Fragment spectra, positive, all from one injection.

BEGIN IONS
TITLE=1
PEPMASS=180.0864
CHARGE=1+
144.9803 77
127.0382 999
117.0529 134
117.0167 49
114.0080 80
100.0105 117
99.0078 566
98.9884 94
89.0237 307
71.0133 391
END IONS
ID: Ion C6H14NO5+, likely [M+NH4]+ of C6H10O5; structure open. Estimated probability 0.98. Eluted at 40 s.
Ranked candidates for C6H10O5 [M+NH4]+: 4-ethoxy-3-hydroxy-4-oxobutanoic acid, CCOC(=O)C(O)CC(=O)O: 10%; 4-ethoxy-2-hydroxy-4-oxobutanoic acid, CCOC(=O)CC(O)C(=O)O: 7%; ethyl (2S,3R)-2,3-dihydroxy-4-oxobutanoate, CCOC(=O)C(O)C(O)C=O: 4%; none of these: 79%

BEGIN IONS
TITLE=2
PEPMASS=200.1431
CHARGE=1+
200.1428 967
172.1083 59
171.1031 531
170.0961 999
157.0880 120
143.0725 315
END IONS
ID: Ion C14H18N+, likely [M+H]+ of C14H17N; structure open. Likely class: Quinolines and derivatives. Estimated probability 0.98. Eluted at 244 s.

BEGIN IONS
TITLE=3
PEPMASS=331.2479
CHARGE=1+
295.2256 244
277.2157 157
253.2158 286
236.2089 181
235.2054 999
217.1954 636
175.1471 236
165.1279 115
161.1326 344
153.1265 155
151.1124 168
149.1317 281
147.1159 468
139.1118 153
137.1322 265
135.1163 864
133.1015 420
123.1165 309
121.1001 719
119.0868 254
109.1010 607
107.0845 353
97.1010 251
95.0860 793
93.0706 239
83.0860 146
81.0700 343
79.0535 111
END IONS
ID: Ion C18H35O5+, likely [M+H]+ of C18H34O5; structure open. Estimated probability 0.98. Eluted at 372 s.

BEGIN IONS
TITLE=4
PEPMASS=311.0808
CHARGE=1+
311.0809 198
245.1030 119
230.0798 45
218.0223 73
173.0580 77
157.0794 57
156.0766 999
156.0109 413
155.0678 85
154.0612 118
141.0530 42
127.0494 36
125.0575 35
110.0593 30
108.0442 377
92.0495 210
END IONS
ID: Fragments: 156.0766 C6H10N3O2+, 156.0109 C6H6NO2S+, 108.0442 C6H6NO+. Putatively Sulfadimethoxine (C12H14N4O4S, [M+H]+): COc1cc(NS(=O)(=O)c2ccc(N)cc2)nc(OC)n1 Could also be Sulfadoxine (COc1ncnc(NS(=O)(=O)c2ccc(N)cc2)c1OC). (Benzenoids / Benzene and substituted derivatives). Eluted at 261 s.

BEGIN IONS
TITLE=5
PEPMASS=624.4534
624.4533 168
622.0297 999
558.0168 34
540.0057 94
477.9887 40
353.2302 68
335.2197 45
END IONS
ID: Unassigned. Eluted at 479 s.

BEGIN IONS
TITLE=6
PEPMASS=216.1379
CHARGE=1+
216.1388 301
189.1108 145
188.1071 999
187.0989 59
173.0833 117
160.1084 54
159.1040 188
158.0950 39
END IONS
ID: Ion formula C14H18NO+; adduct and structure open. Likely class: Quinolines and derivatives. Estimated probability 0.99. Eluted at 244 s.
Ranked candidates for C14H17NO [M+H]+: 6-ethoxy-2,3,4-trimethylquinoline, CCOc1ccc2nc(C)c(C)c(C)c2c1: 36%; 6-ethoxy-2,4,8-trimethylquinoline, CCOc1cc(C)c2nc(C)cc(C)c2c1: 19%; none of these: 45%

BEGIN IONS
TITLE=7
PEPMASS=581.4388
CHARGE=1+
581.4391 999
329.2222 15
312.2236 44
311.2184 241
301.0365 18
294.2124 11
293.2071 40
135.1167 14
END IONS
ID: Ion C32H62NaO7+, likely [M+Na]+ of C32H62O7; structure open. Estimated probability 0.93. Eluted at 435 s.

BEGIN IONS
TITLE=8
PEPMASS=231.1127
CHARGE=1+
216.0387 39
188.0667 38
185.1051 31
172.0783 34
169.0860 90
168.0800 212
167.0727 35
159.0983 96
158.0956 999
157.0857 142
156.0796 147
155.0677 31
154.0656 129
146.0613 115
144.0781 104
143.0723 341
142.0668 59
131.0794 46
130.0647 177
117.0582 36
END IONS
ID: Putatively Tetrahydroharman-3-carboxylic acid (C13H14N2O2, [M+H]+): C1c2c([nH]c3ccccc23)C(C)NC1C(=O)O. Compound class: Alkaloids and derivatives / Harmala alkaloids. Eluted at 117 s.

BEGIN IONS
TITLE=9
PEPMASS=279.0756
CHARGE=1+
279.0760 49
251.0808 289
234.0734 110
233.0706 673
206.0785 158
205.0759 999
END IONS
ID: Ion C16H11N2O3+, likely [M+H]+ of C16H10N2O3; structure open. Estimated probability 0.99. Eluted at 308 s.
Ranked candidates for C16H10N2O3 [M+H]+: 1-(furan-3-yl)-9H-pyrido[3,4-b]indole-3-carboxylic acid, O=C(O)c1cc2c([nH]c3ccccc32)c(-c2ccoc2)n1: 17%; Dehydroxymethylflazine, O=C(O)c1cc2c([nH]c3ccccc32)c(-c2ccco2)n1: 15%; none of these: 68%

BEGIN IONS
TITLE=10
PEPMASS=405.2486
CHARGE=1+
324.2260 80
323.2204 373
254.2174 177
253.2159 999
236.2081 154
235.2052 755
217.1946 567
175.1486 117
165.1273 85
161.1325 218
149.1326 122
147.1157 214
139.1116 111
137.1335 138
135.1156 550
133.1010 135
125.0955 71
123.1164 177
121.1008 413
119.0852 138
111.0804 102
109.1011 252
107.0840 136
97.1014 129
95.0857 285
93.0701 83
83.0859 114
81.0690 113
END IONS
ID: Ion C20H37O8+, likely [M+H]+ of C20H36O8; structure open. Estimated probability 0.99. Eluted at 323 s.

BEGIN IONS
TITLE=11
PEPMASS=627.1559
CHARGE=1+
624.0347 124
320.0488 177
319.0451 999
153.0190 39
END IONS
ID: Ion formula C27H31O17+; adduct and structure open. Likely class: Flavonoids. Estimated probability 1.00. Eluted at 213 s.

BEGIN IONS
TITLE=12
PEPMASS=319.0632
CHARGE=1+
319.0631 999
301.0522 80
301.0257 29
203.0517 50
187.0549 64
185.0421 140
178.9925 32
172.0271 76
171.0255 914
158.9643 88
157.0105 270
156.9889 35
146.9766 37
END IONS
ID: Ion formula C10H16NaO10+; adduct and structure open. Estimated probability 0.91. Eluted at 22 s.

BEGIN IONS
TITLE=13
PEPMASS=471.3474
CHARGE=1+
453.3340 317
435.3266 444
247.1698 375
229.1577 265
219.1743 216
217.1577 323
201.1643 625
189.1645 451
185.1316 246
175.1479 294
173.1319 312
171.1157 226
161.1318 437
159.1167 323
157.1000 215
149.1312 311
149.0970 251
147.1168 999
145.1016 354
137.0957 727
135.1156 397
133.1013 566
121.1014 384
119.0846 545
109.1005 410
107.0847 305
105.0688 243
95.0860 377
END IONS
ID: Ion formula C30H47O4+; adduct and structure open. Likely class: Prenol lipids. Estimated probability 1.00. Eluted at 480 s.

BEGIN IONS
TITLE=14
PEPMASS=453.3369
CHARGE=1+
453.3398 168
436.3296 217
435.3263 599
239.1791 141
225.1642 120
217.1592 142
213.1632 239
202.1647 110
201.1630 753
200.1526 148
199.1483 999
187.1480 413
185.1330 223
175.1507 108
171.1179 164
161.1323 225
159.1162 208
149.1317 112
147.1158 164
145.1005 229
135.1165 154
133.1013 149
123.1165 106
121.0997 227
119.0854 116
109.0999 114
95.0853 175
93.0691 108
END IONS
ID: Ion formula C30H45O3+; adduct and structure open. Estimated probability 0.99. Eluted at 456 s.

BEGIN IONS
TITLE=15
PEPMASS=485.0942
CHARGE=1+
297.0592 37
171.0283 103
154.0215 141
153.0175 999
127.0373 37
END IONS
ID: Main product ions: 297.0592 C13H13O8+, 171.0283 C7H7O5+, 153.0175 C7H5O4+. [3,4,5-trihydroxy-6-(3,4,5-trihydroxybenzoyl)oxyoxan-2-yl]methyl 3,4,5-trihydroxybenzoate, C20H20O14, [M+H]+, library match (level 2). SMILES O=C(OCC1OC(OC(=O)c2cc(O)c(O)c(O)c2)C(O)C(O)C1O)c1cc(O)c(O)c(O)c1 No standard was run, so an isomer is possible. Belongs to Tannins. Eluted at 73 s.

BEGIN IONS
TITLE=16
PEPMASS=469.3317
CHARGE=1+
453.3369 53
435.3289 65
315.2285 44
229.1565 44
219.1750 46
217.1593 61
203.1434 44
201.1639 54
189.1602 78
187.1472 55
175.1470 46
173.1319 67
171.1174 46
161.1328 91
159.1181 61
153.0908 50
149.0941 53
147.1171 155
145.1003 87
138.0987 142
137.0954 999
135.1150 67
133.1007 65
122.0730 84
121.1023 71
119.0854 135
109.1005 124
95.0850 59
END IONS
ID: Fragment formulas: 161.1328 C12H17+, 147.1171 C11H15+, 145.1003 C11H13+, 137.0954 C9H13O+, 119.0854 C9H11+, 109.1005 C8H13+. Ion formula C30H45O4+; adduct and structure open. Estimated probability 0.99. Eluted at 478 s.

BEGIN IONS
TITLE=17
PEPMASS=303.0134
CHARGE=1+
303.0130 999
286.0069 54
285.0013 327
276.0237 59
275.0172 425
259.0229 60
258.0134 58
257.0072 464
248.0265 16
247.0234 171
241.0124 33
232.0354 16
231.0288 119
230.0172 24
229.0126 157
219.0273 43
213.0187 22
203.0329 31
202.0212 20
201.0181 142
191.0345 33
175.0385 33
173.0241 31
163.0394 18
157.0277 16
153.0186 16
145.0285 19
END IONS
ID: Neutral formula C14H6O8 ([M+H]+); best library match Ellagic acid, SMILES O=c1oc2c(O)c(O)cc3c(=O)oc4c(O)c(O)cc1c4c23. Compound class: Tannins. Eluted at 224 s.

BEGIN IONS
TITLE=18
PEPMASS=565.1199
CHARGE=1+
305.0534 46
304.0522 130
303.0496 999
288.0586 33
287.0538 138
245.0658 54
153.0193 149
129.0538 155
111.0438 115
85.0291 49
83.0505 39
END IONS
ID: Peaks explained: 303.0496 C15H11O7+, 287.0538 C15H11O6+, 245.0658 C10H13O7+, 129.0538 C6H9O3+, 111.0438 C6H7O2+, 85.0291 C4H5O2+. Ion formula C25H25O15+; adduct and structure open. Estimated probability 0.99. Eluted at 251 s.

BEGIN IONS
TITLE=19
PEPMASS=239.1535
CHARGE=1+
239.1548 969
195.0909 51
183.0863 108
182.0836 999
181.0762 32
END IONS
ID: Ion formula C16H19N2+; adduct and structure open. Estimated probability 1.00. Eluted at 284 s.

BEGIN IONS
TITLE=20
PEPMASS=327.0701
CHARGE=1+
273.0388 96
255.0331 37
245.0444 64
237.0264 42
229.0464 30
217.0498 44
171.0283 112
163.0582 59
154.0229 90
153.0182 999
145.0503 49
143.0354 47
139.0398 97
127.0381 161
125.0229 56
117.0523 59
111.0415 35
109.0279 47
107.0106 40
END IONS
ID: Ion C14H15O9+, likely [M+H]+ of C14H14O9; structure open. Estimated probability 0.93. Eluted at 44 s.

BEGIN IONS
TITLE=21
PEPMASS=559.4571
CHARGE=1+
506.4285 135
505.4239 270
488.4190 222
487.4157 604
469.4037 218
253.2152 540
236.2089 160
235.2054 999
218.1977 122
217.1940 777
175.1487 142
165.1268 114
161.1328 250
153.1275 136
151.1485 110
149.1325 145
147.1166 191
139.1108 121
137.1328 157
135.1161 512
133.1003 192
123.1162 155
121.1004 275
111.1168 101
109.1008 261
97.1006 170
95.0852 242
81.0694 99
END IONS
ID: Ion C32H63O7+, likely [M+H]+ of C32H62O7; structure open. Estimated probability 0.95. Eluted at 444 s.
Ranked candidates for C32H62O7 [M+H]+: O=C(O)CCCCCCCCC(O)CCCCCCOC(=O)CCCCCCCCC(O)CCCCCCO: 17%; O=C(O)CCCCCCCCC(CCCCCCO)OC(=O)CCCCCCCCC(O)CCCCCCO: 6%; none of these: 77%

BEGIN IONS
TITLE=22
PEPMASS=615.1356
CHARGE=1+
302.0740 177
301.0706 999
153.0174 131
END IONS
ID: Ion formula C29H27O15+; adduct and structure open. Likely class: Flavonoids. Estimated probability 0.99. Eluted at 211 s.

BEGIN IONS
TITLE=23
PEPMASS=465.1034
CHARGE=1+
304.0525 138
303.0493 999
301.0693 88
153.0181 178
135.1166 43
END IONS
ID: Ion formula C21H21O12+; adduct and structure open. Estimated probability 1.00. Eluted at 215 s.

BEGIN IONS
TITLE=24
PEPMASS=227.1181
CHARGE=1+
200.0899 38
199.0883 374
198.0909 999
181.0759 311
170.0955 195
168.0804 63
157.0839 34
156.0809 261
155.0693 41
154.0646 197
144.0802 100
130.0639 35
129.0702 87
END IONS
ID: Peaks explained: 198.0909 C13H12NO+, 181.0759 C12H9N2+, 170.0955 C12H12N+, 156.0809 C11H10N+, 154.0646 C11H8N+, 144.0802 C10H10N+. Ion formula C14H15N2O+; adduct and structure open. Estimated probability 1.00. Eluted at 193 s.

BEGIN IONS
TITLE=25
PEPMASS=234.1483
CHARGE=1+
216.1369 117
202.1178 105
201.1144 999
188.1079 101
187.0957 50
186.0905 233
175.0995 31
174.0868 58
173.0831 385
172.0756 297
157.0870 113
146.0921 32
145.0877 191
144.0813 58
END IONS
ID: Assigned ions: 216.1369 C14H18NO+, 186.0905 C12H12NO+, 172.0756 C11H10NO+, 144.0813 C10H10N+. Ion formula C14H20NO2+; adduct and structure open. Likely class: Indoles and derivatives. Estimated probability 1.00. Eluted at 238 s.

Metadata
Source given for the study: food metagenome
Instrument: maXis
Preparation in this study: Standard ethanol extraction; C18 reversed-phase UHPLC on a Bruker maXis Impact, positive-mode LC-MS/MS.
Run details: extract: ethanol; method: C18 RP-UHPLC, positive mode, maXis Impact
Data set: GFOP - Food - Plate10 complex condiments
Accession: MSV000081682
